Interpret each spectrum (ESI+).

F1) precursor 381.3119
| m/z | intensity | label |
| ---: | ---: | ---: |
| 69.0703 | 73 | C5H9+ |
| 69.9007 | 17 |  |
| 72.0810 | 312 | C4H10N+ |
| 116.1564 | 19 |  |
| 151.0760 | 83 | C9H11O2+ |
| 163.0764 | 89 | C10H11O2+ |
| 175.1129 | 24 |  |
| 257.1917 | 34 |  |
| 275.2019 | 135 |  |
| 292.2276 | 170 | C18H30NO2+ loss of C4H11NO |
| 346.2741 | 401 | C22H36NO2+ loss of H2O + NH3 |
| 363.3015 | 1000 | C22H39N2O2+ loss of H2O |
| 381.3111 | 414 | precursor |
Call: C22H41N2O3+; most likely C22H40N2O3 as [M+H]+. No structure assigned. Confidence 0.93. Eluted at 297 s. Energy setting: 30.

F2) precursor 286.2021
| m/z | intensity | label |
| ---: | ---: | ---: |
| 60.0811 | 123 | C3H10N+ |
| 85.0286 | 1000 | C4H5O2+ |
| 97.1013 | 60 | C7H13+ loss of C8H15NO4 |
| 112.0511 | 53 |  |
| 125.0965 | 14 |  |
| 144.1021 | 32 |  |
| 150.0913 | 21 |  |
| 227.1286 | 149 | C12H19O4+ loss of C3H9N |
| 286.2019 | 648 | precursor |
Call: The ion is C15H28NO4+. Confidence 1.00. Eluted at 299 s. Energy setting: 30.

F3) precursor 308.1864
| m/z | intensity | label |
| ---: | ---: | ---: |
| 60.0812 | 58 | C3H10N+ |
| 76.0396 | 18 |  |
| 85.0286 | 1000 | C4H5O2+ |
| 123.0445 | 33 |  |
| 144.1024 | 20 |  |
| 147.0809 | 235 | C10H11O+ loss of C7H15NO3 |
| 165.0915 | 199 | C10H13O2+ loss of C7H13NO2 |
| 215.1801 | 31 |  |
| 233.1901 | 16 |  |
| 249.1129 | 363 | C14H17O4+ loss of C3H9N |
| 308.1863 | 605 | precursor |
Call: The ion is C17H26NO4+. Confidence 1.00. Eluted at 300 s. Energy setting: 30.

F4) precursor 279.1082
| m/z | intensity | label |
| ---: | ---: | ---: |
| 50.0669 | 34 |  |
| 71.0493 | 256 | C4H7O+ |
| 71.0732 | 36 |  |
| 78.8768 | 33 |  |
| 99.0442 | 660 | C5H7O2+ loss of C6H12O6 |
| 117.0549 | 1000 | C5H9O3+ loss of C6H10O5 |
| 149.0238 | 243 | C8H5O3+ loss of C3H14O5 |
| 166.0867 | 36 |  |
Call: C11H19O8+; most likely C11H18O8 as [M+H]+. No structure assigned. Confidence 0.96. Eluted at 303 s. Energy setting: 30.
Candidates for C11H18O8 [M+H]+, with the chance of each: CC(=O)CCC(=O)OC1OC(CO)C(O)C(O)C1O (in silico): 9%; Tuliposide A, C=C(CCO)C(=O)OC1OC(CO)C(O)C(O)C1O: 7%; other: 84%

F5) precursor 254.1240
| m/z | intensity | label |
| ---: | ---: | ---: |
| 59.0608 | 60 |  |
| 71.0492 | 51 | C4H7O+ loss of C5H13NO6 |
| 75.0443 | 31 |  |
| 81.0336 | 446 | C5H5O+ loss of C4H15NO6 |
| 85.0284 | 33 |  |
| 87.0440 | 31 |  |
| 109.0287 | 1000 | C6H5O2+ loss of C3H15NO5 |
| 113.0600 | 143 | C6H9O2+ loss of C3H11NO5 |
| 127.0394 | 135 | C6H7O3+ loss of C3H13NO4 |
| 141.0554 | 145 | C7H9O3+ loss of C2H11NO4 |
| 159.0658 | 60 | C7H11O4+ loss of C2H9NO3 |
| 177.0763 | 208 | C7H13O5+ loss of C2H7NO2 |
| 182.9390 | 39 |  |
| 205.0715 | 47 | C8H13O6+ loss of CH7NO |
| 208.0980 | 43 |  |
| 219.0873 | 395 | C9H15O6+ loss of H2O + NH3 |
| 236.0930 | 155 |  |
| 237.0979 | 230 | C9H17O7+ loss of NH3 |
Call: C9H20NO7+; most likely C9H16O7 as [M+NH4]+. No structure assigned. Confidence 1.00. Eluted at 303 s. Energy setting: 30.
Candidates for C9H16O7 [M+NH4]+, with the chance of each: COC1C(O)C(O)C(O)C(O)C1OC(C)=O: 17%; COC1C(O)C(O)C(O)C(OC(C)=O)C1O (in silico): 10%; COC(C(O)C=O)C(O)C(O)COC(C)=O: 5%; [(3R,6R)-3,4,6-trihydroxy-5-methoxyoxan-2-yl]methyl acetate, COC1C(O)OC(COC(C)=O)C(O)C1O: 3%; COC1C(O)C(O)C(OC(C)=O)C(O)C1O (in silico): 3%; other: 62%

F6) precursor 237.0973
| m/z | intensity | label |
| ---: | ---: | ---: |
| 69.0336 | 66 | C4H5O+ loss of C5H12O6 |
| 71.0494 | 128 | C4H7O+ loss of C5H10O6 |
| 81.0337 | 713 | C5H5O+ loss of C4H12O6 |
| 85.0283 | 61 | C4H5O2+ loss of C5H12O5 |
| 85.0647 | 16 |  |
| 87.0438 | 15 |  |
| 99.0442 | 82 | C5H7O2+ loss of C4H10O5 |
| 109.0288 | 1000 | C6H5O2+ loss of C3H12O5 |
| 113.0600 | 149 | C6H9O2+ loss of C3H8O5 |
| 127.0395 | 149 | C6H7O3+ loss of C3H10O4 |
| 141.0553 | 104 | C7H9O3+ loss of C2H8O4 |
| 159.0664 | 28 |  |
| 177.0759 | 19 |  |
| 181.1701 | 18 |  |
| 191.0824 | 58 |  |
| 219.0862 | 78 | C9H15O6+ loss of H2O |
| 220.0512 | 16 |  |
| 237.1005 | 56 |  |
Call: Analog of myo-Inositol (OC1C(O)C(O)C(O)C(O)C1O); mass difference +56.0262, +C3H4O. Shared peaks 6, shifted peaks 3. Formula C9H16O7, [M+H]+. Treat the relationship as a lead only. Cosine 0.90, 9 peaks. Co-elutes with F5, which gives this ion as a fragment: possibly formed in the source. Eluted at 303 s. Energy setting: 30.

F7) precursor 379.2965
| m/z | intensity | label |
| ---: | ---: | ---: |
| 67.0545 | 73 | C5H7+ |
| 72.0810 | 291 | C4H10N+ |
| 81.0701 | 71 | C6H9+ |
| 109.1015 | 34 |  |
| 123.1171 | 40 |  |
| 147.0807 | 62 | C10H11O+ |
| 151.0758 | 47 | C9H11O2+ |
| 163.0754 | 61 | C10H11O2+ |
| 175.0760 | 68 | C11H11O2+ |
| 175.1119 | 34 |  |
| 227.1802 | 42 |  |
| 245.1906 | 101 | C17H25O+ loss of C5H14N2O2 |
| 255.1750 | 54 |  |
| 273.1854 | 104 |  |
| 290.2118 | 81 | C18H28NO2+ loss of C4H11NO |
| 344.2594 | 363 | C22H34NO2+ loss of H2O + NH3 |
| 361.2858 | 1000 | C22H37N2O2+ loss of H2O |
| 379.2963 | 371 | precursor |
Call: C22H39N2O3+; most likely C22H38N2O3 as [M+H]+. No structure assigned. Confidence 0.89. Eluted at 304 s. Energy setting: 30.

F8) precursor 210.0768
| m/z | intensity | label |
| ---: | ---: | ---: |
| 95.0495 | 16 |  |
| 123.0680 | 9 |  |
| 141.0007 | 35 |  |
| 150.0554 | 717 | C8H8NO2+ loss of C2H4O2 |
| 192.0459 | 10 |  |
| 192.0661 | 373 | C10H10NO3+ loss of H2O |
| 192.0976 | 8 |  |
| 210.0768 | 1000 | precursor |
Call: Ion formula probably C10H12NO4+. Confidence 0.64. Eluted at 306 s. Energy setting: 30.

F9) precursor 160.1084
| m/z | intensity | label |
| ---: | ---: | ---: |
| 53.0390 | 131 | C4H5+ loss of C2H9N3O2 |
| 59.0495 | 102 | C3H7O+ loss of C3H7N3O |
| 60.0561 | 10 |  |
| 77.0387 | 36 |  |
| 86.0602 | 47 | C4H8NO+ loss of C2H6N2O |
| 95.0493 | 570 |  |
| 97.0560 | 10 |  |
| 101.0600 | 1000 | C5H9O2+ loss of CH5N3 |
| 105.0450 | 196 |  |
| 118.0864 | 91 | C5H12NO2+ loss of CH2N2 |
| 128.0825 | 65 | C5H10N3O+ loss of CH4O |
| 142.9963 | 351 |  |
| 143.0820 | 29 |  |
| 160.1084 | 816 | precursor |
Call: C6H14N3O2+; most likely C6H13N3O2 as [M+H]+. No structure assigned. Class: Carboxylic acids and derivatives. Confidence 0.99. Eluted at 307 s. Energy setting: 30.
Candidates for C6H13N3O2 [M+H]+, with the chance of each: Guanidinobutyric acid methyl ester, COC(=O)CCCNC(=N)N: 29%; other: 71%

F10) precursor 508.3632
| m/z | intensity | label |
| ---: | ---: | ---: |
| 59.0607 | 294 |  |
| 76.0395 | 54 |  |
| 97.1014 | 58 |  |
| 145.1018 | 78 | C11H13+ |
| 159.1174 | 75 | C12H15+ |
| 171.1178 | 40 | C13H15+ |
| 173.1328 | 37 | C13H17+ |
| 199.1484 | 56 | C15H19+ |
| 200.1287 | 57 | C10H18NO3+ |
| 213.1644 | 76 | C16H21+ |
| 227.1806 | 74 | C17H23+ |
| 241.1957 | 86 | C18H25+ |
| 253.1956 | 131 | C19H25+ |
| 255.2113 | 60 |  |
| 281.2270 | 67 |  |
| 379.3004 | 336 | C27H39O+ loss of C2H11NO5 |
| 454.3326 | 1000 | C29H44NO3+ loss of 3 H2O |
| 472.3434 | 210 | C29H46NO4+ loss of 2 H2O |
Call: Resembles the [M+H]+ spectrum of a known compound (CC(CCCNCC(=O)O)C1CCC2C3C(O)CC4CC(O)CCC4(C)C3CC(O)C12C, m/z 452.3370); the precursor differs by +C3H4O. (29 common, 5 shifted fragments) Ion C29H50NO6+, neutral C29H49NO6. The link is tentative. Eluted at 310 s. Energy setting: 30.

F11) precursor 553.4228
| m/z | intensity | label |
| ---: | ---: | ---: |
| 76.0395 | 35 |  |
| 97.1014 | 28 |  |
| 145.1015 | 44 | C11H13+ |
| 159.1168 | 42 | C12H15+ |
| 199.1488 | 39 |  |
| 200.1289 | 50 | C10H18NO3+ |
| 213.1652 | 53 | C16H21+ |
| 227.1796 | 55 | C17H23+ |
| 241.1950 | 50 | C18H25+ |
| 253.1957 | 94 | C19H25+ |
| 255.2116 | 37 |  |
| 281.2274 | 37 |  |
| 361.2902 | 32 |  |
| 379.3005 | 262 |  |
| 454.3325 | 1000 | C29H44NO3+ loss of C2H13NO3 |
| 472.3430 | 465 | C29H46NO4+ loss of C2H11NO2 |
| 490.3543 | 48 | C29H48NO5+ loss of C2H9NO |
| 553.4205 | 74 | precursor |
Call: C31H57N2O6+; most likely C31H53NO6 as [M+NH4]+. No structure assigned. Class: Steroids and steroid derivatives. Confidence 0.96. Eluted at 310 s. Energy setting: 30.

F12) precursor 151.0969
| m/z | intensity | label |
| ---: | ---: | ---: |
| 89.0599 | 1000 | C4H9O2+ loss of C2H6O2 |
| 107.0708 | 51 | C4H11O3+ loss of C2H4O |
| 109.0657 | 46 |  |
| 122.9461 | 26 |  |
| 123.0811 | 33 |  |
Call: C6H15O4+; most likely C6H14O4 as [M+H]+. No structure assigned. Confidence 0.77. Eluted at 314 s. Energy setting: 30.
Candidates for C6H14O4 [M+H]+, with the chance of each: Triethylene glycol, OCCOCCOCCO: 41%; other: 59%

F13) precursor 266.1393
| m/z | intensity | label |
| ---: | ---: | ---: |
| 112.0761 | 36 |  |
| 128.0710 | 22 |  |
| 137.0459 | 36 |  |
| 163.0399 | 55 | C9H7O3+ loss of C5H13NO |
| 196.7978 | 33 |  |
| 207.0429 | 10 |  |
| 207.0657 | 1000 | C11H11O4+ loss of C3H9N |
| 248.1154 | 21 |  |
| 266.1408 | 229 | precursor |
Call: The ion is C14H20NO4+. Confidence 0.96. Eluted at 319 s. Energy setting: 30.

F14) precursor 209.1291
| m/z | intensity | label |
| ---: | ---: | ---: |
| 69.0700 | 15 |  |
| 70.0654 | 256 | C4H8N+ loss of C7H9NO2 |
| 71.0857 | 89 | C5H11+ loss of C6H6N2O2 |
| 72.0808 | 53 | C4H10N+ loss of C7H7NO2 |
| 81.0696 | 15 |  |
| 84.0447 | 105 | C4H6NO+ loss of C7H11NO |
| 86.1147 | 10 |  |
| 95.0855 | 18 |  |
| 96.0446 | 796 | C5H6NO+ loss of C6H11NO |
| 110.0607 | 11 |  |
| 114.0919 | 82 | C6H12NO+ loss of C5H5NO |
| 132.0682 | 12 |  |
| 167.0438 | 14 |  |
| 167.0702 | 17 |  |
| 173.1342 | 10 |  |
| 181.0977 | 421 | C9H13N2O2+ loss of C2H4 |
| 203.1157 | 9 |  |
| 209.1288 | 1000 | precursor |
Call: Ion formula probably C11H17N2O2+. Confidence 0.76. Eluted at 320 s. Energy setting: 30.

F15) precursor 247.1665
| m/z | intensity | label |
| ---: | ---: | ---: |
| 69.0701 | 40 | C5H9+ loss of C6H14N2O4 |
| 74.0602 | 38 |  |
| 86.0966 | 1000 | C5H12N+ loss of C6H11NO4 |
| 116.0706 | 88 | C5H10NO2+ loss of C6H13NO2 |
| 124.0872 | 837 |  |
| 134.0815 | 495 | C5H12NO3+ loss of C6H11NO |
| 144.0657 | 36 |  |
| 148.0871 | 38 |  |
| 189.1141 | 11 |  |
| 206.1397 | 15 |  |
| 229.1558 | 46 | C11H21N2O3+ loss of H2O |
| 247.1690 | 102 |  |
Call: The ion is C11H23N2O4+. Confidence 0.99. Eluted at 321 s. Energy setting: 30.

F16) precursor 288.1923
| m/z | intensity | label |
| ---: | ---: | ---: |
| 66.9320 | 480 |  |
| 86.0966 | 760 | C5H12N+ |
| 113.9899 | 554 |  |
| 132.1020 | 837 | C6H14NO2+ loss of C7H12N2O2 |
| 197.1290 | 1000 | C10H17N2O2+ loss of C3H9NO2 |
| 243.1340 | 851 | C11H19N2O4+ loss of C2H7N |
| 270.1140 | 620 |  |
Call: The ion is C13H26N3O4+. Confidence 0.99. Eluted at 323 s. Energy setting: 30.

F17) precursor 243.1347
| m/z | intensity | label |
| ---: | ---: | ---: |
| 84.0446 | 717 | C4H6NO+ loss of C7H13NO3 |
| 86.0966 | 1000 | C5H12N+ loss of C6H7NO4 |
| 113.0709 | 14 |  |
| 129.0661 | 85 | C5H9N2O2+ loss of C6H10O2 |
| 132.1022 | 917 | C6H14NO2+ loss of C5H5NO2 |
| 141.0663 | 65 | C6H9N2O2+ loss of C5H10O2 |
| 197.1290 | 828 | C10H17N2O2+ loss of CH2O2 |
| 225.1237 | 44 | C11H17N2O3+ loss of H2O |
| 243.1353 | 265 | precursor |
Call: The ion is C11H19N2O4+. Class: Carboxylic acids and derivatives. May be an in-source fragment. Confidence 1.00. Eluted at 325 s. Energy setting: 30.

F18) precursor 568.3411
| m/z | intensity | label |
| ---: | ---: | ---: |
| 60.0811 | 26 |  |
| 86.0966 | 104 | C5H12N+ |
| 104.1070 | 17 |  |
| 125.0002 | 49 | C2H6O4P+ |
| 184.0738 | 1000 | C5H15NO4P+ |
| 568.3401 | 27 | precursor |
Call: The ion is C30H51NO7P+. Confidence 0.98. Eluted at 326 s. Energy setting: 30.

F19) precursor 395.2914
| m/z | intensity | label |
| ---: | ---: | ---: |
| 67.0545 | 80 | C5H7+ |
| 70.0654 | 974 | C4H8N+ |
| 81.0702 | 80 | C6H9+ |
| 87.0919 | 546 | C4H11N2+ |
| 88.0759 | 179 | C4H10NO+ |
| 123.1166 | 48 | C9H15+ |
| 147.0815 | 59 | C10H11O+ |
| 151.0760 | 62 | C9H11O2+ |
| 163.0757 | 62 | C10H11O2+ |
| 175.0760 | 61 | C11H11O2+ |
| 245.1908 | 115 | C17H25O+ loss of C5H14N2O3 |
| 255.1753 | 56 |  |
| 273.1860 | 90 |  |
| 330.2435 | 270 | C21H32NO2+ loss of CH7NO2 |
| 359.2701 | 546 | C22H35N2O2+ loss of 2 H2O |
| 360.2547 | 137 | C22H34NO3+ loss of H2O + NH3 |
| 377.2806 | 1000 | C22H37N2O3+ loss of H2O |
| 395.2915 | 534 | precursor |
Call: C22H39N2O4+; most likely C22H38N2O4 as [M+H]+. No structure assigned. Confidence 0.84. Eluted at 326 s. Energy setting: 30.

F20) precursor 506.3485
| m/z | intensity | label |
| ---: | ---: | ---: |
| 95.0858 | 83 | C7H11+ |
| 109.1013 | 74 | C8H13+ |
| 157.1012 | 68 | C12H13+ |
| 159.1175 | 84 | C12H15+ |
| 199.1486 | 61 | C15H19+ |
| 213.1643 | 62 | C16H21+ |
| 227.1791 | 76 | C17H23+ |
| 251.1804 | 98 | C19H23+ |
| 253.1960 | 125 | C19H25+ |
| 267.2112 | 334 | C20H27+ |
| 279.2128 | 109 |  |
| 321.2585 | 89 |  |
| 349.2897 | 314 | C26H37+ loss of C3H11NO6 |
| 359.2729 | 82 |  |
| 377.2849 | 541 | C27H37O+ loss of C2H11NO5 |
| 395.2955 | 97 | C27H39O2+ loss of C2H9NO4 |
| 452.3168 | 1000 | C29H42NO3+ loss of 3 H2O |
| 470.3277 | 338 | C29H44NO4+ loss of 2 H2O |
Call: C29H48NO6+; most likely C29H47NO6 as [M+H]+. No structure assigned. Confidence 0.88. Eluted at 327 s. Energy setting: 30.

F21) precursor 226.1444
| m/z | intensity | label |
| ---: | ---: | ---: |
| 67.0546 | 9 | C5H7+ loss of C7H13NO3 |
| 70.0653 | 25 | C4H8N+ loss of C8H12O3 |
| 81.0699 | 32 | C6H9+ loss of C6H11NO3 |
| 83.0857 | 9 | C6H11+ loss of C6H9NO3 |
| 93.0702 | 15 | C7H9+ loss of C5H11NO3 |
| 95.0856 | 22 | C7H11+ loss of C5H9NO3 |
| 96.0811 | 54 | C6H10N+ loss of C6H10O3 |
| 98.0968 | 44 | C6H12N+ loss of C6H8O3 |
| 107.0856 | 16 | C8H11+ loss of C4H9NO3 |
| 124.1126 | 28 | C8H14N+ loss of C4H6O3 |
| 131.0854 | 9 | C10H11+ loss of C2H9NO3 |
| 150.0916 | 7 | C9H12NO+ loss of C3H8O2 |
| 152.1076 | 44 | C9H14NO+ loss of C3H6O2 |
| 165.0912 | 22 | C10H13O2+ loss of C2H7NO |
| 173.1331 | 27 |  |
| 177.0908 | 6 | C11H13O2+ loss of CH7NO |
| 208.1340 | 21 | C12H18NO2+ loss of H2O |
| 226.1444 | 1000 | precursor |
Call: The ion is C12H20NO3+. Confidence 0.99. Eluted at 328 s. Energy setting: 30.

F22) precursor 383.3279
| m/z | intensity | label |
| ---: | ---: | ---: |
| 67.0546 | 28 |  |
| 70.0653 | 101 | C4H8N+ |
| 72.0810 | 375 | C4H10N+ |
| 73.0650 | 25 |  |
| 81.0700 | 47 | C6H9+ |
| 89.1073 | 24 |  |
| 95.0855 | 42 | C7H11+ |
| 98.0606 | 12 |  |
| 107.0856 | 13 |  |
| 109.1013 | 12 |  |
| 123.1173 | 14 |  |
| 133.1013 | 24 |  |
| 161.1334 | 11 |  |
| 191.0710 | 39 |  |
| 330.2783 | 12 |  |
| 348.2906 | 497 | C22H38NO2+ loss of H2O + NH3 |
| 365.3172 | 1000 | C22H41N2O2+ loss of H2O |
| 383.3293 | 45 | precursor |
Call: C22H43N2O3+; most likely C22H42N2O3 as [M+H]+. No structure assigned. Confidence 0.96. Eluted at 328 s. Energy setting: 30.

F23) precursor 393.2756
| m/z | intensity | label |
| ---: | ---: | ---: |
| 70.0654 | 1000 | C4H8N+ |
| 79.0546 | 53 | C6H7+ |
| 87.0918 | 484 | C4H11N2+ |
| 88.0759 | 75 | C4H10NO+ |
| 107.0859 | 76 | C8H11+ |
| 115.0394 | 76 | C5H7O3+ |
| 119.0850 | 42 | C9H11+ |
| 121.1015 | 63 | C9H13+ |
| 184.0977 | 204 | C9H14NO3+ |
| 201.0911 | 55 | C13H13O2+ loss of C9H24N2O2 |
| 243.1753 | 60 | C17H23O+ loss of C5H14N2O3 |
| 304.1778 | 59 |  |
| 328.2279 | 206 | C21H30NO2+ loss of CH7NO2 |
| 357.2535 | 448 |  |
| 358.2396 | 80 | C22H32NO3+ loss of H2O + NH3 |
| 375.2649 | 857 | C22H35N2O3+ loss of H2O |
| 393.2754 | 446 | precursor |
Call: C22H37N2O4+; most likely C22H36N2O4 as [M+H]+. No structure assigned. Confidence 0.82. Eluted at 330 s. Energy setting: 30.

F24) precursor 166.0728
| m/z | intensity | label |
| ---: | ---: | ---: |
| 124.0510 | 17 | C5H6N3O+ loss of CH2N2 |
| 124.0872 | 13 |  |
| 142.0615 | 12 |  |
| 149.0464 | 12 | C6H5N4O+ loss of NH3 |
| 166.0728 | 1000 | precursor |
Call: C6H8N5O+; most likely C6H7N5O as [M+H]+. No structure assigned. Confidence 0.99. Eluted at 333 s. Energy setting: 30.
Candidates for C6H7N5O [M+H]+, with the chance of each: 7-MeG, Cn1cnc2nc(N)nc(O)c21: 50%; 9-Methylguanine, Cn1cnc2c(O)nc(N)nc21: 9%; other: 41%

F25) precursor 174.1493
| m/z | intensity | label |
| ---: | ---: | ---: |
| 58.0656 | 38 | C3H8N+ loss of C6H12O2 |
| 59.0733 | 31 |  |
| 60.0811 | 209 | C3H10N+ loss of C6H10O2 |
| 69.0701 | 25 | C5H9+ loss of C4H11NO2 |
| 73.0649 | 14 | C4H9O+ loss of C5H11NO |
| 174.1494 | 1000 | precursor |
Call: The ion is C9H20NO2+. Confidence 1.00. Eluted at 335 s. Energy setting: 30.

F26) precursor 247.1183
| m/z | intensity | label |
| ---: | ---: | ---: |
| 57.0703 | 588 | C4H9+ loss of C7H10O6 |
| 61.0287 | 66 | C2H5O2+ loss of C9H14O4 |
| 69.0337 | 149 | C4H5O+ loss of C7H14O5 |
| 81.0337 | 10 |  |
| 85.0287 | 54 | C4H5O2+ loss of C7H14O4 |
| 85.0650 | 1000 | C5H9O+ loss of C6H10O5 |
| 97.0287 | 57 | C5H5O2+ loss of C6H14O4 |
| 99.0443 | 27 |  |
| 109.0288 | 22 |  |
| 124.0873 | 720 |  |
| 127.0393 | 235 | C6H7O3+ loss of C5H12O3 |
| 145.0497 | 43 | C6H9O4+ loss of C5H10O2 |
| 148.0876 | 26 |  |
| 165.1141 | 20 |  |
| 169.0869 | 30 |  |
| 229.1075 | 26 |  |
Call: The ion is C11H19O6+. Confidence 1.00. Eluted at 338 s. Energy setting: 30.

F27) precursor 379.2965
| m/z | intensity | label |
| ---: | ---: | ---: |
| 67.0545 | 57 | C5H7+ |
| 72.0809 | 297 | C4H10N+ |
| 81.0701 | 67 | C6H9+ |
| 123.1172 | 42 | C9H15+ |
| 147.0809 | 56 | C10H11O+ |
| 151.0759 | 54 | C9H11O2+ |
| 163.0758 | 58 | C10H11O2+ |
| 175.0760 | 67 | C11H11O2+ |
| 175.1126 | 37 |  |
| 203.1071 | 35 |  |
| 227.1801 | 46 |  |
| 245.1907 | 96 | C17H25O+ loss of C5H14N2O2 |
| 255.1748 | 56 |  |
| 273.1858 | 107 |  |
| 290.2121 | 92 | C18H28NO2+ loss of C4H11NO |
| 344.2592 | 385 | C22H34NO2+ loss of H2O + NH3 |
| 361.2858 | 1000 | C22H37N2O2+ loss of H2O |
| 379.2964 | 391 | precursor |
Call: The ion is C22H39N2O3+. Confidence 0.99. Eluted at 338 s. Energy setting: 30.

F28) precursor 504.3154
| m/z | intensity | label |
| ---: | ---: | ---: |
| 81.0700 | 57 | C6H9+ |
| 95.0857 | 54 | C7H11+ |
| 97.1013 | 77 | C7H13+ |
| 107.0857 | 63 | C8H11+ |
| 109.1014 | 57 | C8H13+ |
| 126.0222 | 305 | C2H8NO3S+ |
| 145.1015 | 144 | C11H13+ |
| 159.1172 | 138 | C12H15+ |
| 171.1173 | 55 | C13H15+ |
| 199.1485 | 76 | C15H19+ |
| 213.1642 | 100 | C16H21+ |
| 227.1801 | 108 | C17H23+ |
| 241.1956 | 111 | C18H25+ |
| 250.1115 | 103 | C10H20NO4S+ |
| 253.1958 | 120 | C19H25+ |
| 255.2111 | 72 | C19H27+ |
| 379.3003 | 335 | C27H39O+ loss of C2H7NO3S |
| 504.3151 | 1000 | precursor |
Call: Formula only (level 4): ion C29H46NO4S+; adduct uncertain. Eluted at 340 s. Energy setting: 30.

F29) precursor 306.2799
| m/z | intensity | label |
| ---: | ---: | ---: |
| 55.0546 | 12 | C4H7+ |
| 67.0545 | 11 | C5H7+ |
| 69.0701 | 20 | C5H9+ |
| 81.0701 | 15 | C6H9+ |
| 83.0857 | 10 | C6H11+ |
| 95.0857 | 13 | C7H11+ |
| 98.0602 | 28 | C5H8NO+ |
| 109.1015 | 6 | C8H13+ loss of C12H23NO |
| 208.1705 | 5 | C13H22NO+ loss of C7H14 |
| 306.2798 | 1000 | precursor |
Call: The ion is C20H36NO+. Confidence 0.99. Eluted at 340 s. Energy setting: 30.

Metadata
Organism or sample type: Homo sapiens
MS platform: Thermo Q Exactive Plus Orbitrap
Sample metadata: material: jejunum lumen supernatant; method: HILIC, positive mode; time: time point 14; factor: Time point 14
Data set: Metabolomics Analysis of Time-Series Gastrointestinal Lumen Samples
